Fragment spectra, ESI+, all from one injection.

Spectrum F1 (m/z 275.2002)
81.0704,38 = C6H9+
93.0703,35 = C7H9+
95.0861,47 = C7H11+
107.0859,37 = C8H11+
109.1015,34 = C8H13+
119.0858,36 = C9H11+
121.1015,50 = C9H13+
151.0389,63
176.0468,85
189.1274,100 = C13H17O+ (loss of C5H10O)
Result: The ion is C18H27O2+. Confidence 1.00. Eluted at 3.4 min.

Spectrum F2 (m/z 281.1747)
99.0445,26 = C5H7O2+
107.0495,97 = C7H7O+
127.1119,100 = C8H15O+
155.1066,59 = C9H15O2+
159.0804,22
177.0910,46 = C11H13O2+
195.1013,26 = C11H15O3+ (loss of C5H10O)
245.1534,45 = C16H21O2+ (loss of 2 H2O)
263.1680,26
281.1780,24 = precursor
Result: Likely formula C16H24O4 ([M+H]+, ion C16H25O4+). Confidence 0.95. Eluted at 3.4 min.

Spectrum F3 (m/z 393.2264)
99.0445,12 = C5H7O2+
107.0858,12 = C8H11+
109.0651,9 = C7H9O+
125.0961,14
135.0805,12
149.0234,19 = C8H5O3+
149.0960,10 = C10H13O+
150.0267,13
209.1173,14 = C12H17O3+
393.2257,100 = precursor
Result: The ion is best explained as C22H33O6+. Eluted at 3.5 min.

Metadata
Organism or sample type: Homo sapiens
MS platform: Q Exactive
Study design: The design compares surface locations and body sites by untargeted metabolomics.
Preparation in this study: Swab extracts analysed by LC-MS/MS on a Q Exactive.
Material: skin swab
Dataset: MS Human habitat Group 3
Tags: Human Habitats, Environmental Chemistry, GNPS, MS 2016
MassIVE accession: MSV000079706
